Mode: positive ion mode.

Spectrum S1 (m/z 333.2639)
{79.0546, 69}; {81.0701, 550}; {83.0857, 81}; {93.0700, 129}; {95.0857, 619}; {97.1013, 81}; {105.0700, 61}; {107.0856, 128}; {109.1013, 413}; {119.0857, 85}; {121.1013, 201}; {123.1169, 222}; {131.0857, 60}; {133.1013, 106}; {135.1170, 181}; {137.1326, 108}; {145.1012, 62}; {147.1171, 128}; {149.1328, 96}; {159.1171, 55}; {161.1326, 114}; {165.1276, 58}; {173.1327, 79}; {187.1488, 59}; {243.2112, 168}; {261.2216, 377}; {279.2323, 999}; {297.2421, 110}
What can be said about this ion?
Ion C18H37O5+, likely [M+H]+ of C18H36O5; structure open. Class: Fatty Acyls. RT 3.6 min.
Annotated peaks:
- 297.2421 C18H33O3+
- 279.2323 C18H31O2+
- 261.2216 C18H29O+
- 243.2112 C18H27+
- 173.1327 C13H17+
- 165.1276 C11H17O+
- 161.1326 C12H17+
- 159.1171 C12H15+
- 149.1328 C11H17+
- 147.1171 C11H15+
- 145.1012 C11H13+
- 137.1326 C10H17+
- 135.1170 C10H15+
- 133.1013 C10H13+
- 131.0857 C10H11+
- 123.1169 C9H15+
- 121.1013 C9H13+
- 119.0857 C9H11+
- 109.1013 C8H13+
- 107.0856 C8H11+
- 105.0700 C8H9+
- 97.1013 C7H13+
- 95.0857 C7H11+
- 93.0700 C7H9+
- 83.0857 C6H11+
- 81.0701 C6H9+
- 79.0546 C6H7+

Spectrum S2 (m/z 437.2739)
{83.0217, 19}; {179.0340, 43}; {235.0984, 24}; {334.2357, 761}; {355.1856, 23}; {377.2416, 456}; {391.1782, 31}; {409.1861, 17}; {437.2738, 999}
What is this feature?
Not annotated. RT 3.6 min.

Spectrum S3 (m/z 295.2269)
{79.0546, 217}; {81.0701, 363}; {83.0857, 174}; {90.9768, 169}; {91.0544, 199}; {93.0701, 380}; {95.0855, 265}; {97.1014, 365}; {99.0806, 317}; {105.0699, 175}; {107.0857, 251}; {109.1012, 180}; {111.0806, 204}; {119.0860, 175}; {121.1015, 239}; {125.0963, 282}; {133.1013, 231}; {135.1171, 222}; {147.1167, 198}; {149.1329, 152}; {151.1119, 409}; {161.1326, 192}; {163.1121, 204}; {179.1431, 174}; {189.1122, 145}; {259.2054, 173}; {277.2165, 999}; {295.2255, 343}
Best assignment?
Ion formula C18H31O3+; adduct and structure open. RT 3.6 min.
Annotated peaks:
- 295.2255 C18H31O3+ precursor
- 277.2165 C18H29O2+
- 259.2054 C18H27O+
- 179.1431 C12H19O+
- 163.1121 C11H15O+
- 161.1326 C12H17+
- 151.1119 C10H15O+
- 149.1329 C11H17+
- 147.1167 C11H15+
- 135.1171 C10H15+
- 133.1013 C10H13+
- 125.0963 C8H13O+
- 121.1015 C9H13+
- 119.0860 C9H11+
- 111.0806 C7H11O+
- 109.1012 C8H13+
- 107.0857 C8H11+
- 105.0699 C8H9+
- 99.0806 C6H11O+
- 97.1014 C7H13+
- 95.0855 C7H11+
- 93.0701 C7H9+
- 91.0544 C7H7+
- 83.0857 C6H11+
- 81.0701 C6H9+
- 79.0546 C6H7+

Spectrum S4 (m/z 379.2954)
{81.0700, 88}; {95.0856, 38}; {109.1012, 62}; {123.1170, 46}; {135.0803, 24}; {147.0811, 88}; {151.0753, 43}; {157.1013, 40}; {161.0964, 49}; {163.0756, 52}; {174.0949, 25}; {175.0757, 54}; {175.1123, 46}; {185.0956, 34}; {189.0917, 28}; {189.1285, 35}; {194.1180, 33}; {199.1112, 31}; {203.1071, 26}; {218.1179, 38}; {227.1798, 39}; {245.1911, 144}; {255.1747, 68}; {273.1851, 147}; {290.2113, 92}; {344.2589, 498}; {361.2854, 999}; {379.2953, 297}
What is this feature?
Ion C22H39N2O3+, likely [M+H]+ of C22H38N2O3; structure open. RT 3.6 min.
Annotated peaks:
- 379.2953 C22H39N2O3+ precursor
- 361.2854 C22H37N2O2+
- 344.2589 C22H34NO2+
- 290.2113 C18H28NO2+
- 245.1911 C17H25O+
- 175.1123 C12H15O+
- 175.0757 C11H11O2+
- 163.0756 C10H11O2+
- 161.0964 C11H13O+
- 151.0753 C9H11O2+
- 147.0811 C10H11O+
- 123.1170 C9H15+
- 109.1012 C8H13+
- 81.0700 C6H9+

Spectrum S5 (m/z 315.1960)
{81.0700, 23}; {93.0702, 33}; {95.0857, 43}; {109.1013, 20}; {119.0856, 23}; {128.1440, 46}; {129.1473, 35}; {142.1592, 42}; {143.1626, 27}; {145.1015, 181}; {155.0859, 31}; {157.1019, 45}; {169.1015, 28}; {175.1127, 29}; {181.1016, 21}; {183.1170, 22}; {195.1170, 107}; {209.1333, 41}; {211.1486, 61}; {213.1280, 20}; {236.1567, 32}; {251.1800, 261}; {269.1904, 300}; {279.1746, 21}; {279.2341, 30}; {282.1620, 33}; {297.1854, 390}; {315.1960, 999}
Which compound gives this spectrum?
Ion formula C20H27O3+; adduct and structure open. Class: Prenol lipids. RT 3.7 min.
Annotated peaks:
- 315.1960 C20H27O3+ precursor
- 297.1854 C20H25O2+
- 279.1746 C20H23O+
- 269.1904 C19H25O+
- 251.1800 C19H23+
- 213.1280 C15H17O+
- 211.1486 C16H19+
- 209.1333 C16H17+
- 195.1170 C15H15+
- 183.1170 C14H15+
- 181.1016 C14H13+
- 175.1127 C12H15O+
- 169.1015 C13H13+
- 157.1019 C12H13+
- 155.0859 C12H11+
- 145.1015 C11H13+
- 119.0856 C9H11+
- 109.1013 C8H13+
- 95.0857 C7H11+
- 93.0702 C7H9+
- 81.0700 C6H9+

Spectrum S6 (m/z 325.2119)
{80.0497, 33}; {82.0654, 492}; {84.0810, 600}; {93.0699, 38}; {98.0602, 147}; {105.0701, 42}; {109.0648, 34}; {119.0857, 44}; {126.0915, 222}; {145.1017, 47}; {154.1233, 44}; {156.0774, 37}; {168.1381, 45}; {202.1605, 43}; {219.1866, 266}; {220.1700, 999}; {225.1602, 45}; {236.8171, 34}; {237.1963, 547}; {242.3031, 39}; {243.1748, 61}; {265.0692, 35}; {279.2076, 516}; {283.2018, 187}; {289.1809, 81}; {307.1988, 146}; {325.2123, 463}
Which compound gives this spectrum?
Ion formula C17H29N2O4+; adduct and structure open. Class: Carboxylic acids and derivatives. RT 3.7 min.
Annotated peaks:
- 325.2123 C17H29N2O4+ precursor
- 283.2018 C15H27N2O3+
- 279.2076 C16H27N2O2+
- 237.1963 C14H25N2O+
- 225.1602 C12H21N2O2+
- 220.1700 C14H22NO+
- 219.1866 C14H23N2+
- 168.1381 C10H18NO+
- 154.1233 C9H16NO+
- 145.1017 C11H13+
- 126.0915 C7H12NO+
- 119.0857 C9H11+
- 105.0701 C8H9+
- 98.0602 C5H8NO+
- 84.0810 C5H10N+
- 82.0654 C5H8N+

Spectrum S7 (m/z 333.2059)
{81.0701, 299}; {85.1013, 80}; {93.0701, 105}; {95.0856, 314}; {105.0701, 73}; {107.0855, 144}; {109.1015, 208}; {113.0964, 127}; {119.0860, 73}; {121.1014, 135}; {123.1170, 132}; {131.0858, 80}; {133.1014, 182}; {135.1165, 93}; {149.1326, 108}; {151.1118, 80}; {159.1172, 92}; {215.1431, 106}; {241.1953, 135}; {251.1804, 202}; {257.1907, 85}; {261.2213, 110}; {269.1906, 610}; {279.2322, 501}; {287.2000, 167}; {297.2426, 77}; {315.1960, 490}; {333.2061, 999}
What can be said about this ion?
Ion formula C20H29O4+; adduct and structure open. This ion alone may not settle the call. RT 3.7 min.
Annotated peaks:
- 333.2061 C20H29O4+ precursor
- 315.1960 C20H27O3+
- 287.2000 C19H27O2+
- 269.1906 C19H25O+
- 261.2213 C18H29O+
- 257.1907 C18H25O+
- 251.1804 C19H23+
- 241.1953 C18H25+
- 215.1431 C15H19O+
- 159.1172 C12H15+
- 151.1118 C10H15O+
- 149.1326 C11H17+
- 135.1165 C10H15+
- 133.1014 C10H13+
- 131.0858 C10H11+
- 123.1170 C9H15+
- 121.1014 C9H13+
- 119.0860 C9H11+
- 113.0964 C7H13O+
- 109.1015 C8H13+
- 107.0855 C8H11+
- 105.0701 C8H9+
- 95.0856 C7H11+
- 93.0701 C7H9+
- 85.1013 C6H13+
- 81.0701 C6H9+

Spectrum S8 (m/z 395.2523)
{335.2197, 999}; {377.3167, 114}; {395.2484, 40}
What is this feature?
No confident match or formula. RT 3.8 min.

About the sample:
Organism or sample type: Mus musculus
MS platform: Q Exactive
Study design: Fecal metabolomics of mice on normal chow or high-fat diet, given a bile salt hydrolase (BSH) treatment, an inactive BSH control, or a vehicle. The design tests how BSH activity and diet change the fecal metabolome.
Preparation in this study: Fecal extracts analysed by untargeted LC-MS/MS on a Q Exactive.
Material: feces
Treatment: BSH active (BSH+)
Medium: normal chow diet
Data set: BSH diet mouse fecal QE
